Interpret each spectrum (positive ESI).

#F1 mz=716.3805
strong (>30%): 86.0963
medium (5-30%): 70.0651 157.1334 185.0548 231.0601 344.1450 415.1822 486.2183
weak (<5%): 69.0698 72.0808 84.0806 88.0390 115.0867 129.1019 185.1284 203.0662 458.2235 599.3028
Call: Likely formula C31H53N7O12 ([M+H]+, ion C31H54N7O12+). Estimated probability 0.95. Retention 4.5 min.
Assigned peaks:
599.3028: C26H43N6O10+ loss of C5H11NO2
486.2183: C20H32N5O9+
231.0601: C8H11N2O6+
203.0662: C7H11N2O5+
185.1284: C9H17N2O2+
185.0548: C7H9N2O4+
157.1334: C8H17N2O+
88.0390: C3H6NO2+
86.0963: C5H12N+
70.0651: C4H8N+
69.0698: C5H9+

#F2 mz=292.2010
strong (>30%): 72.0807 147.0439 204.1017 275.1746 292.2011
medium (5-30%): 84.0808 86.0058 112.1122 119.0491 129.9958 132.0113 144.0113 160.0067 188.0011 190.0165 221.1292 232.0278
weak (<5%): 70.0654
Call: Likely formula C16H25N3O2 ([M+H]+, ion C16H26N3O2+). Estimated probability 0.95. Retention 1.1 min.
Assigned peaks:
292.2011: C16H26N3O2+ precursor
275.1746: C16H23N2O2+ loss of NH3
221.1292: C12H17N2O2+ loss of C4H9N
204.1017: C12H14NO2+ loss of C4H12N2
147.0439: C9H7O2+ loss of C7H19N3
119.0491: C8H7O+ loss of C8H19N3O
112.1122: C7H14N+ loss of C9H12N2O2
84.0808: C5H10N+
72.0807: C4H10N+
70.0654: C4H8N+
Candidates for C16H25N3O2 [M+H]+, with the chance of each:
NCCCCNCCCNC(=O)C=Cc1ccc(O)cc1 (in silico): 0.19
p-Coumaroyl spermidine, NCCCNCCCCNC(=O)C=Cc1ccc(O)cc1: 0.13
none of these: 0.68

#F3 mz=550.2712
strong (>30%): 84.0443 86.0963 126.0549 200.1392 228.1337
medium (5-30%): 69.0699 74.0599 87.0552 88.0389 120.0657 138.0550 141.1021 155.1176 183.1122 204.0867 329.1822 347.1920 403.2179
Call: Likely formula C22H39N5O11 ([M+H]+, ion C22H40N5O11+). Estimated probability 0.99. Retention 2.2 min.
Assigned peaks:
347.1920: C14H27N4O6+
329.1822: C14H25N4O5+
228.1337: C10H18N3O3+
204.0867: C8H14NO5+
200.1392: C9H18N3O2+
183.1122: C9H15N2O2+
155.1176: C8H15N2O+
141.1021: C7H13N2O+
138.0550: C7H8NO2+
126.0549: C6H8NO2+
120.0657: C4H10NO3+
88.0389: C3H6NO2+
87.0552: C3H7N2O+
86.0963: C5H12N+
84.0443: C4H6NO+
74.0599: C3H8NO+
69.0699: C5H9+
Candidates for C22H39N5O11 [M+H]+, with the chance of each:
CCC(C)C(NC(=O)C(N)CC(=O)NC1OC(CO)C(O)C(O)C1NC(C)=O)C(=O)NC(C(=O)O)C(C)O (in silico): 0.08
CCC(C)C(NC(=O)C(N)CC(N)=O)C(=O)NC(C(=O)O)C(C)OC1OC(CO)C(O)C(O)C1NC(C)=O (in silico): 0.03
none of these: 0.89

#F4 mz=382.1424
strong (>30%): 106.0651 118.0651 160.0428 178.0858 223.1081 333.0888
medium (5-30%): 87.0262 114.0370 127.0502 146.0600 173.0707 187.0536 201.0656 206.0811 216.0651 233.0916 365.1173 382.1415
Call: The ion is C17H24N3O5S+. Estimated probability 0.91. Retention 4.0 min.
Assigned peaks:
382.1415: C17H24N3O5S+ precursor
365.1173: C17H21N2O5S+ loss of NH3
333.0888: C16H17N2O4S+ loss of CH7NO
233.0916: C12H13N2O3+ loss of C5H11NO2S
223.1081: C11H15N2O3+ loss of C6H9NO2S
206.0811: C11H12NO3+ loss of C6H12N2O2S
201.0656: C11H9N2O2+ loss of C6H15NO3S
178.0858: C10H12NO2+
173.0707: C10H9N2O+
160.0428: C6H10NO2S+
146.0600: C9H8NO+
127.0502: C5H7N2O2+
118.0651: C8H8N+
114.0370: C5H8NS+
106.0651: C7H8N+
87.0262: C4H7S+

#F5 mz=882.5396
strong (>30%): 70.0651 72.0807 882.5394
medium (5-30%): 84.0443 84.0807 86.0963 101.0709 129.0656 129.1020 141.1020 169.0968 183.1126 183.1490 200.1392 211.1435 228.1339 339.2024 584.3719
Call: Likely formula C40H71N11O11 ([M+H]+, ion C40H72N11O11+). Estimated probability 0.93. Retention 3.8 min.
Assigned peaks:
882.5394: C40H72N11O11+ precursor
228.1339: C10H18N3O3+
211.1435: C11H19N2O2+
200.1392: C9H18N3O2+
183.1490: C10H19N2O+
183.1126: C9H15N2O2+
169.0968: C8H13N2O2+
141.1020: C7H13N2O+
129.1020: C6H13N2O+
129.0656: C5H9N2O2+
101.0709: C4H9N2O+
86.0963: C5H12N+
84.0807: C5H10N+
84.0443: C4H6NO+
72.0807: C4H10N+
70.0651: C4H8N+

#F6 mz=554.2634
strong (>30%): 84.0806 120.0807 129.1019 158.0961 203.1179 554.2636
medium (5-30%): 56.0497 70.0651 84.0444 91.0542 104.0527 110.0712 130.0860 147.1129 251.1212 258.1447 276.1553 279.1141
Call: Likely formula C25H39N5O7S ([M+H]+, ion C25H40N5O7S+). Estimated probability 1.00. Retention 3.0 min.
Assigned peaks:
554.2636: C25H40N5O7S+ precursor
276.1553: C11H22N3O5+
258.1447: C11H20N3O4+
251.1212: C13H19N2OS+
203.1179: C12H15N2O+
158.0961: C11H12N+
147.1129: C6H15N2O2+
130.0860: C6H12NO2+
129.1019: C6H13N2O+
120.0807: C8H10N+
110.0712: C5H8N3+
104.0527: C4H10NS+
91.0542: C7H7+
84.0806: C5H10N+
84.0444: C4H6NO+
70.0651: C4H8N+
56.0497: C3H6N+
Candidates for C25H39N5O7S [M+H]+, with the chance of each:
CSCCC(NC(=O)C(N)Cc1ccccc1)C(=O)NC(CCC(=O)O)C(=O)NC(CCCCN)C(=O)O (in silico): 0.21
none of these: 0.79

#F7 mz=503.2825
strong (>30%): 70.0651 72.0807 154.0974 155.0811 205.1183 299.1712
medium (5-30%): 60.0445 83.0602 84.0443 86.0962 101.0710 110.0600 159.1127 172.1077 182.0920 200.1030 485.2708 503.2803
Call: Likely formula C21H38N6O8 ([M+H]+, ion C21H39N6O8+). Estimated probability 0.94. Retention 3.5 min.
Assigned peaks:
503.2803: C21H39N6O8+ precursor
485.2708: C21H37N6O7+ loss of H2O
299.1712: C13H23N4O4+
205.1183: C8H17N2O4+
200.1030: C8H14N3O3+
182.0920: C8H12N3O2+
172.1077: C7H14N3O2+
159.1127: C7H15N2O2+
155.0811: C7H11N2O2+
154.0974: C7H12N3O+
110.0600: C6H8NO+
101.0710: C4H9N2O+
86.0962: C5H12N+
84.0443: C4H6NO+
83.0602: C4H7N2+
72.0807: C4H10N+
70.0651: C4H8N+
60.0445: C2H6NO+
Candidates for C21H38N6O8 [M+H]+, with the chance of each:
CC(NC(=O)C(N)CCC(N)=O)C(=O)NC(C(=O)NC(CO)C(=O)NC(C(=O)O)C(C)C)C(C)C (in silico): 0.22
none of these: 0.78

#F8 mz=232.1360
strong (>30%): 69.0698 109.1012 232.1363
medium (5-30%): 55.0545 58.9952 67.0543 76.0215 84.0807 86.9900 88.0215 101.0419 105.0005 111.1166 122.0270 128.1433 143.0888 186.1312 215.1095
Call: Likely formula C11H21NO2S ([M+H]+, ion C11H22NO2S+). Likely class: Carboxylic acids and derivatives. Estimated probability 0.97. Retention 5.1 min.
Assigned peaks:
232.1363: C11H22NO2S+ precursor
215.1095: C11H19O2S+ loss of NH3
186.1312: C10H20NS+ loss of CH2O2
143.0888: C8H15S+ loss of C3H7NO2
128.1433: C8H18N+ loss of C3H4O2S
122.0270: C3H8NO2S+ loss of C8H14
111.1166: C8H15+ loss of C3H7NO2S
109.1012: C8H13+ loss of C3H9NO2S
105.0005: C3H5O2S+ loss of C8H17N
101.0419: C5H9S+ loss of C6H13NO2
88.0215: C3H6NS+ loss of C8H16O2
86.9900: C3H3OS+ loss of C8H19NO
84.0807: C5H10N+ loss of C6H12O2S
76.0215: C2H6NS+ loss of C9H16O2
69.0698: C5H9+ loss of C6H13NO2S
67.0543: C5H7+ loss of C6H15NO2S
58.9952: C2H3S+ loss of C9H19NO2
55.0545: C4H7+ loss of C7H15NO2S
Candidates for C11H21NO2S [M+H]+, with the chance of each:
2-heptan-3-yl-1,3-thiazolidine-4-carboxylic acid, CCCCC(CC)C1NC(C(=O)O)CS1: 0.29
2-heptyl-1,3-thiazolidine-4-carboxylic acid, CCCCCCCC1NC(C(=O)O)CS1: 0.18
CCCCCC(C)C1NC(C(=O)O)CS1 (in silico): 0.03
none of these: 0.50

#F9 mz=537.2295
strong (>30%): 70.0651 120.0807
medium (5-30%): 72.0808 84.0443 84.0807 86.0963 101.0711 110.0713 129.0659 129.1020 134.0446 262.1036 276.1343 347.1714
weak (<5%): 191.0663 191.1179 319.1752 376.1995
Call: Likely formula C23H32N6O9 ([M+H]+, ion C23H33N6O9+). Estimated probability 0.97. Retention 3.3 min.
Assigned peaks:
347.1714: C17H23N4O4+ loss of C6H10N2O5
276.1343: C14H18N3O3+
262.1036: C9H16N3O6+
191.1179: C11H15N2O+
134.0446: C4H8NO4+
129.1020: C6H13N2O+
129.0659: C5H9N2O2+
120.0807: C8H10N+
110.0713: C5H8N3+
101.0711: C4H9N2O+
86.0963: C5H12N+
84.0807: C5H10N+
84.0443: C4H6NO+
72.0808: C4H10N+
70.0651: C4H8N+

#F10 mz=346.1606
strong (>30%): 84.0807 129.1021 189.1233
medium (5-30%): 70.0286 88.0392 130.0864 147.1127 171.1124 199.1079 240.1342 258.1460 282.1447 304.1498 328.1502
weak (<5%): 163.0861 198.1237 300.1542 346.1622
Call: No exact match. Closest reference: N5-Acetyl-N2-gamma-L-glutamyl-L-ornithine, CC(=O)NCCCC(NC(=O)CCC(N)C(=O)O)C(=O)O ([M+H]+ 304.1503), shifted by +42.0106 (+C2H2O). (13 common, 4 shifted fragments) So [M+H]+ of C14H23N3O7. Reads as an acetyl group added. The scaffold is a hypothesis. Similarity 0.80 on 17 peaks. Retention 2.0 min.
Assigned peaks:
346.1622: C14H24N3O7+ precursor
328.1502: C14H22N3O6+ loss of H2O
304.1498: C12H22N3O6+ loss of C2H2O
300.1542: C13H22N3O5+ loss of CH2O2
282.1447: C13H20N3O4+ loss of CH2O2 + H2O
240.1342: C11H18N3O3+ loss of C3H6O4
199.1079: C9H15N2O3+ loss of C5H9NO4
189.1233: C8H17N2O3+ loss of C6H7NO4
171.1124: C8H15N2O2+ loss of C6H9NO5
163.0861: C9H11N2O+ loss of C5H13NO6
147.1127: C6H15N2O2+ loss of C8H9NO5
130.0864: C6H12NO2+
129.1021: C6H13N2O+
88.0392: C3H6NO2+
84.0807: C5H10N+
70.0286: C3H4NO+

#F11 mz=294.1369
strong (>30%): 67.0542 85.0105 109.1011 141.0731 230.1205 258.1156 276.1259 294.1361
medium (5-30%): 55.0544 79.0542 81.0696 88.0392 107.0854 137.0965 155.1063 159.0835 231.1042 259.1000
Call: Likely formula C12H23NO5S ([M+H]+, ion C12H24NO5S+). Estimated probability 1.00. Retention 4.3 min.
Assigned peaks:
294.1361: C12H24NO5S+ precursor
276.1259: C12H22NO4S+ loss of H2O
259.1000: C12H19O4S+ loss of H2O + NH3
258.1156: C12H20NO3S+ loss of 2 H2O
231.1042: C11H19O3S+ loss of CH5NO2
230.1205: C11H20NO2S+ loss of CH2O2 + H2O
159.0835: C8H15OS+ loss of C4H9NO4
155.1063: C9H15O2+ loss of C3H9NO3S
141.0731: C8H13S+ loss of C4H11NO5
137.0965: C9H13O+ loss of C3H11NO4S
109.1011: C8H13+ loss of C4H11NO5S
107.0854: C8H11+ loss of C4H13NO5S
88.0392: C3H6NO2+
85.0105: C4H5S+
81.0696: C6H9+
79.0542: C6H7+
67.0542: C5H7+
55.0544: C4H7+

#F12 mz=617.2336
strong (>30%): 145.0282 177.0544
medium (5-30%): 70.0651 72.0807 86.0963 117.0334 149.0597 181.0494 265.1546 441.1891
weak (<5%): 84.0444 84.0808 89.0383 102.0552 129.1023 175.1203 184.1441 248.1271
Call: Likely formula C30H36N2O12 ([M+H]+, ion C30H37N2O12+). Estimated probability 0.93. Retention 4.3 min.
Assigned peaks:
441.1891: C25H29O7+ loss of C5H8N2O5
265.1546: C14H21N2O3+
181.0494: C9H9O4+
177.0544: C10H9O3+
149.0597: C9H9O2+
145.0282: C9H5O2+
117.0334: C8H5O+
86.0963: C5H12N+
84.0808: C5H10N+
72.0807: C4H10N+
70.0651: C4H8N+
Candidates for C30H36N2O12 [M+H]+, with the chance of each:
COc1cc(C=CC(=O)NCCCCNC(=O)C=Cc2ccc(OC3OC(C(=O)O)C(O)C(O)C3O)c(OC)c2)ccc1O (in silico): 0.15
none of these: 0.85

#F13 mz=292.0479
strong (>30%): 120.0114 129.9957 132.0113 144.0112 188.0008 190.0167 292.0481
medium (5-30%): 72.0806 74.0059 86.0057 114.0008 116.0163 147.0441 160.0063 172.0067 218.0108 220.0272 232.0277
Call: Tentative composition C10H14NO7S+. Estimated probability 0.89. Retention 1.2 min.
Assigned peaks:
292.0481: C10H14NO7S+ precursor
232.0277: C8H10NO5S+ loss of C2H4O2
220.0272: C7H10NO5S+ loss of C3H4O2
218.0108: C7H8NO5S+ loss of C3H6O2
190.0167: C6H8NO4S+ loss of C4H6O3
188.0008: C6H6NO4S+ loss of C4H8O3
172.0067: C6H6NO3S+ loss of C4H8O4
160.0063: C5H6NO3S+ loss of C5H8O4
147.0441: C9H7O2+ loss of CH7NO5S
144.0112: C5H6NO2S+ loss of C5H8O5
132.0113: C4H6NO2S+ loss of C6H8O5
129.9957: C4H4NO2S+ loss of C6H10O5
120.0114: C3H6NO2S+ loss of C7H8O5
116.0163: C4H6NOS+ loss of C6H8O6
114.0008: C4H4NOS+ loss of C6H10O6
86.0057: C3H4NS+
74.0059: C2H4NS+
72.0806: C4H10N+

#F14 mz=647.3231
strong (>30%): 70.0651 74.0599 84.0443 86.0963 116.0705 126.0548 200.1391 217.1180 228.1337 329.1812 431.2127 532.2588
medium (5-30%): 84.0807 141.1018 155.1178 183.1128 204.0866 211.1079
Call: Likely formula C27H46N6O12 ([M+H]+, ion C27H47N6O12+). Estimated probability 0.95. Retention 3.4 min.
Assigned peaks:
532.2588: C22H38N5O10+ loss of C5H9NO2
228.1337: C10H18N3O3+
217.1180: C9H17N2O4+
211.1079: C10H15N2O3+
204.0866: C8H14NO5+
200.1391: C9H18N3O2+
183.1128: C9H15N2O2+
155.1178: C8H15N2O+
141.1018: C7H13N2O+
126.0548: C6H8NO2+
116.0705: C5H10NO2+
86.0963: C5H12N+
84.0807: C5H10N+
84.0443: C4H6NO+
74.0599: C3H8NO+
70.0651: C4H8N+

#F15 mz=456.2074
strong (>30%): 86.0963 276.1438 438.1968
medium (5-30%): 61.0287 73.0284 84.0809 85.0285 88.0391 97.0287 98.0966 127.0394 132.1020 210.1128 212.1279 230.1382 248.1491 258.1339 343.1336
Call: The ion is C18H34NO12+. Estimated probability 1.00. Retention 1.2 min.
Assigned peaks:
438.1968: C18H32NO11+ loss of H2O
276.1438: C12H22NO6+ loss of C6H12O6
258.1339: C12H20NO5+ loss of C6H14O7
248.1491: C11H22NO5+
230.1382: C11H20NO4+
212.1279: C11H18NO3+
210.1128: C11H16NO3+
132.1020: C6H14NO2+
127.0394: C6H7O3+
98.0966: C6H12N+
97.0287: C5H5O2+
88.0391: C3H6NO2+
86.0963: C5H12N+
85.0285: C4H5O2+
84.0809: C5H10N+
73.0284: C3H5O2+
61.0287: C2H5O2+

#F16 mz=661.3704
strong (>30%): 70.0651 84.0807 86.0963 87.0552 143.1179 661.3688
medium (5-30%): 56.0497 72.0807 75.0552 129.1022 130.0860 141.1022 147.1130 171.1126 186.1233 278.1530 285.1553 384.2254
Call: Likely formula C28H52N8O8S ([M+H]+, ion C28H53N8O8S+). Likely class: Carboxylic acids and derivatives. Estimated probability 0.91. Retention 3.5 min.
Assigned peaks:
661.3688: C28H53N8O8S+ precursor
285.1553: C12H21N4O4+
186.1233: C8H16N3O2+
171.1126: C8H15N2O2+
147.1130: C6H15N2O2+
143.1179: C7H15N2O+
141.1022: C7H13N2O+
130.0860: C6H12NO2+
129.1022: C6H13N2O+
87.0552: C3H7N2O+
86.0963: C5H12N+
84.0807: C5H10N+
75.0552: C2H7N2O+
72.0807: C4H10N+
70.0651: C4H8N+
56.0497: C3H6N+

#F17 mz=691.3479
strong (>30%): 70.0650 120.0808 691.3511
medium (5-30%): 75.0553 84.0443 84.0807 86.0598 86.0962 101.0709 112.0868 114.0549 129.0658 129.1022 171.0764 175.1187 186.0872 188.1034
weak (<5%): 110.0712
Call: Likely formula C30H46N10O9 ([M+H]+, ion C30H47N10O9+). Estimated probability 0.93. Retention 3.6 min.
Assigned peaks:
691.3511: C30H47N10O9+ precursor
188.1034: C7H14N3O3+
186.0872: C7H12N3O3+
175.1187: C6H15N4O2+
171.0764: C7H11N2O3+
129.1022: C6H13N2O+
129.0658: C5H9N2O2+
120.0808: C8H10N+
114.0549: C5H8NO2+
112.0868: C5H10N3+
110.0712: C5H8N3+
101.0709: C4H9N2O+
86.0962: C5H12N+
86.0598: C4H8NO+
84.0807: C5H10N+
84.0443: C4H6NO+
75.0553: C2H7N2O+
70.0650: C4H8N+
Candidates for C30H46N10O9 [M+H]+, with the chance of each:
CC(=O)NC(C)C(=O)NCC(=O)NC(CCC(N)=O)C(=O)NC(C)C(=O)NC(Cc1ccccc1)C(=O)NC(CCCNC(=N)N)C(=O)O (in silico): 0.22
none of these: 0.78

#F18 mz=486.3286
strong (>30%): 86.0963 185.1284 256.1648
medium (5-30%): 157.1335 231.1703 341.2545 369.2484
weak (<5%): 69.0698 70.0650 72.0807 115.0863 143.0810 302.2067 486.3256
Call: Likely formula C23H43N5O6 ([M+H]+, ion C23H44N5O6+). Estimated probability 0.99. Retention 4.3 min.
Assigned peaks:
486.3256: C23H44N5O6+ precursor
369.2484: C18H33N4O4+ loss of C5H11NO2
341.2545: C17H33N4O3+ loss of C6H11NO3
256.1648: C12H22N3O3+
231.1703: C11H23N2O3+
185.1284: C9H17N2O2+
157.1335: C8H17N2O+
86.0963: C5H12N+

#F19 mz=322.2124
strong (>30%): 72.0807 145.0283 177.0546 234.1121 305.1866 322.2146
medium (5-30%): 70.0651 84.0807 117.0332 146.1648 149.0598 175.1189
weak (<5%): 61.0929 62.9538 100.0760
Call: Likely formula C17H27N3O3 ([M+H]+, ion C17H28N3O3+). Estimated probability 0.98. Retention 1.2 min.
Assigned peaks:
322.2146: C17H28N3O3+ precursor
305.1866: C17H25N2O3+ loss of NH3
234.1121: C13H16NO3+ loss of C4H12N2
177.0546: C10H9O3+ loss of C7H19N3
149.0598: C9H9O2+ loss of C8H19N3O
146.1648: C7H20N3+ loss of C10H8O3
145.0283: C9H5O2+ loss of C8H23N3O
117.0332: C8H5O+
100.0760: C5H10NO+
84.0807: C5H10N+
72.0807: C4H10N+
70.0651: C4H8N+
Candidates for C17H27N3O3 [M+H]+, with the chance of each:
COc1cc(C=CC(=O)NCCCNCCCCN)ccc1O (in silico): 0.18
COc1cc(C=CC(=O)NCCCCNCCCN)ccc1O: 0.16
none of these: 0.66

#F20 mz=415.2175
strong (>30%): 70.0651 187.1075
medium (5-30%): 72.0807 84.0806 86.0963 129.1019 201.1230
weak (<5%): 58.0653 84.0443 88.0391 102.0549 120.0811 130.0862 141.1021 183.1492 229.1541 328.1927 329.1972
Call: Likely formula C18H30N4O7 ([M+H]+, ion C18H31N4O7+). Estimated probability 0.97. Retention 3.5 min.
Assigned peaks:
201.1230: C9H17N2O3+
187.1075: C8H15N2O3+
183.1492: C10H19N2O+
129.1019: C6H13N2O+
86.0963: C5H12N+
84.0806: C5H10N+
72.0807: C4H10N+
70.0651: C4H8N+

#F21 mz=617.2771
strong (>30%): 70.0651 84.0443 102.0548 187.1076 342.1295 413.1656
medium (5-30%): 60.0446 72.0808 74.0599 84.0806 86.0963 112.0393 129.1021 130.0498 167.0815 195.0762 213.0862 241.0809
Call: Likely formula C25H40N6O12 ([M+H]+, ion C25H41N6O12+). Estimated probability 0.96. Retention 3.2 min.
Assigned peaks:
342.1295: C14H20N3O7+
241.0809: C10H13N2O5+
213.0862: C9H13N2O4+
195.0762: C9H11N2O3+
187.1076: C8H15N2O3+
167.0815: C8H11N2O2+
130.0498: C5H8NO3+
129.1021: C6H13N2O+
112.0393: C5H6NO2+
102.0548: C4H8NO2+
86.0963: C5H12N+
84.0806: C5H10N+
84.0443: C4H6NO+
74.0599: C3H8NO+
72.0808: C4H10N+
70.0651: C4H8N+
60.0446: C2H6NO+
Candidates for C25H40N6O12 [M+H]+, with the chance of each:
CC(=O)NC(CO)C(=O)NC(CCC(=O)O)C(=O)NC(C(=O)NC(C)C(=O)N1CCCC1C(=O)NC(C)C(=O)O)C(C)O (in silico): 0.12
none of these: 0.88

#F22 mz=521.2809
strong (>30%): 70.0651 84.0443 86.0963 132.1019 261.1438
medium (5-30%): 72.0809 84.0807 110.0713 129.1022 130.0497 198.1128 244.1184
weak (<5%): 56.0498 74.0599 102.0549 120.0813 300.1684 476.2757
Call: The ion is C22H41N4O10+. Estimated probability 0.99. Retention 3.3 min.
Assigned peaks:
261.1438: C11H21N2O5+
244.1184: C11H18NO5+
198.1128: C10H16NO3+
132.1019: C6H14NO2+
130.0497: C5H8NO3+
129.1022: C6H13N2O+
120.0813: C8H10N+
110.0713: C5H8N3+
86.0963: C5H12N+
84.0807: C5H10N+
84.0443: C4H6NO+
74.0599: C3H8NO+
72.0809: C4H10N+
70.0651: C4H8N+
56.0498: C3H6N+

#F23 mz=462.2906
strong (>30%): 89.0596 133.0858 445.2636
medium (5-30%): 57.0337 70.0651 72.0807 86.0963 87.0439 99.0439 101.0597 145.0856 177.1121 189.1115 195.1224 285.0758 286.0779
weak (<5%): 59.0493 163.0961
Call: Likely formula C19H40O11 ([M+NH4]+, ion C19H44NO11+). Estimated probability 0.95. Retention 3.8 min.
Assigned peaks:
445.2636: C19H41O11+ loss of NH3
195.1224: C8H19O5+
189.1115: C9H17O4+
177.1121: C8H17O4+
163.0961: C7H15O4+
145.0856: C7H13O3+
133.0858: C6H13O3+
101.0597: C5H9O2+
99.0439: C5H7O2+
89.0596: C4H9O2+
87.0439: C4H7O2+
59.0493: C3H7O+
57.0337: C3H5O+
Candidates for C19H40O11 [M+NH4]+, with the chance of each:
OCCOCCOCCOCCOCC(O)COCCOCCOCCOCCO (in silico): 0.06
OCCOCCOCCOCCOCCOCC(O)COCCOCCOCCO (in silico): 0.05
none of these: 0.89

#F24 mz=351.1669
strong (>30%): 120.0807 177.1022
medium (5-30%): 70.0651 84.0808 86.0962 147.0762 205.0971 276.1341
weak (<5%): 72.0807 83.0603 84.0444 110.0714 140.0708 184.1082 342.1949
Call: Likely formula C16H22N4O5 ([M+H]+, ion C16H23N4O5+). Estimated probability 0.95. Retention 3.1 min.
Assigned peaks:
276.1341: C14H18N3O3+ loss of C2H5NO2
205.0971: C11H13N2O2+ loss of C5H10N2O3
177.1022: C10H13N2O+ loss of C6H10N2O4
147.0762: C5H11N2O3+
120.0807: C8H10N+
86.0962: C5H12N+
84.0808: C5H10N+
84.0444: C4H6NO+
70.0651: C4H8N+
Candidates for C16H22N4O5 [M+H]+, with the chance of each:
Gly-Phe-Gln, NCC(=O)NC(Cc1ccccc1)C(=O)NC(CCC(N)=O)C(=O)O: 0.47
none of these: 0.53

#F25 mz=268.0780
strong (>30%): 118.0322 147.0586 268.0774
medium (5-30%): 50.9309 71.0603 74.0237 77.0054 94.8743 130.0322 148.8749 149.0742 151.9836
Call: Likely formula C8H17N3O3S2 ([M+H]+, ion C8H18N3O3S2+). Likely class: Carboxylic acids and derivatives. Estimated probability 0.94. Retention 2.6 min.
Assigned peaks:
268.0774: C8H18N3O3S2+ precursor
151.9836: C3H6NO2S2+ loss of C5H12N2O
149.0742: C5H13N2OS+ loss of C3H5NO2S
147.0586: C5H11N2OS+ loss of C3H7NO2S
130.0322: C5H8NOS+ loss of C3H10N2O2S
118.0322: C4H8NOS+ loss of C4H10N2O2S
77.0054: C2H5OS+ loss of C6H13N3O2S
74.0237: C2H4NO2+ loss of C6H14N2OS2
71.0603: C3H7N2+ loss of C5H11NO3S2
Candidates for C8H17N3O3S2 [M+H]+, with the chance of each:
NCCC(=O)NCCSSCC(N)C(=O)O (in silico): 0.21
none of these: 0.79

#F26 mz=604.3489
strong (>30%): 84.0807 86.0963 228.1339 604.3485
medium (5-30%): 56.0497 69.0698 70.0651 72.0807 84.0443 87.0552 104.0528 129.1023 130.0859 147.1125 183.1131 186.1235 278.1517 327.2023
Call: Likely formula C26H49N7O7S ([M+H]+, ion C26H50N7O7S+). Estimated probability 0.93. Retention 3.4 min.
Assigned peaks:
604.3485: C26H50N7O7S+ precursor
327.2023: C15H27N4O4+
228.1339: C10H18N3O3+
186.1235: C8H16N3O2+
183.1131: C9H15N2O2+
147.1125: C6H15N2O2+
130.0859: C6H12NO2+
129.1023: C6H13N2O+
104.0528: C4H10NS+
87.0552: C3H7N2O+
86.0963: C5H12N+
84.0807: C5H10N+
84.0443: C4H6NO+
72.0807: C4H10N+
70.0651: C4H8N+
69.0698: C5H9+
56.0497: C3H6N+

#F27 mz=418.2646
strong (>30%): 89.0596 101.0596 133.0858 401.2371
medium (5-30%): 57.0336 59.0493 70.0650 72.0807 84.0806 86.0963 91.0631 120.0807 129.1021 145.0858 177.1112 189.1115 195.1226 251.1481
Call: The ion is C17H40NO10+. Estimated probability 1.00. Retention 3.7 min.
Assigned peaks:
401.2371: C17H37O10+ loss of NH3
195.1226: C8H19O5+
189.1115: C9H17O4+
177.1112: C8H17O4+
145.0858: C7H13O3+
133.0858: C6H13O3+
101.0596: C5H9O2+
89.0596: C4H9O2+
59.0493: C3H7O+
57.0336: C3H5O+

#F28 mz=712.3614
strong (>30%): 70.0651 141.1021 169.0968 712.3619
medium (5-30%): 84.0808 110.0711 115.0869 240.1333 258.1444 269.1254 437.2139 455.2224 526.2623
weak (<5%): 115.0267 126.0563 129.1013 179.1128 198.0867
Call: Formula C39H46FN7O5 ([M+H]+), rings plus double bonds: 20. No structure assigned. Retention 3.1 min.
Assigned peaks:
712.3619: C39H47FN7O5+ precursor
437.2139: C28H26FN4+
269.1254: C8H18FN4O5+
258.1444: C11H20N3O4+
240.1333: C11H18N3O3+
179.1128: C5H15N4O3+
169.0968: C8H13N2O2+
141.1021: C7H13N2O+
129.1013: C6H13N2O+
115.0869: C5H11N2O+
110.0711: C5H8N3+
84.0808: C5H10N+
70.0651: C4H8N+

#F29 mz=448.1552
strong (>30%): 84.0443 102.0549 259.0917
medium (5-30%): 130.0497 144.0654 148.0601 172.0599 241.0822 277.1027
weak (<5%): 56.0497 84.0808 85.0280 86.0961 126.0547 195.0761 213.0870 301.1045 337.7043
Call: Likely formula C17H25N3O11 ([M+H]+, ion C17H26N3O11+). Estimated probability 0.99. Retention 1.2 min.
Assigned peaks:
277.1027: C10H17N2O7+ loss of C7H9NO4
259.0917: C10H15N2O6+ loss of C7H11NO5
241.0822: C10H13N2O5+
172.0599: C7H10NO4+
148.0601: C5H10NO4+
144.0654: C6H10NO3+
130.0497: C5H8NO3+
102.0549: C4H8NO2+
84.0443: C4H6NO+
Candidates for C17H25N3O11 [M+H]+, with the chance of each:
CC(=O)NC(CCC(=O)O)C(=O)NC(CCC(=O)O)C(=O)NC(CCC(=O)O)C(=O)O (in silico): 0.20
none of these: 0.80

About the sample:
Sample origin: Mus musculus
Instrument: Q Exactive
Sample: extract: 70% methanol; material: ileum
Data set: BAAT knockout mouse metabolome
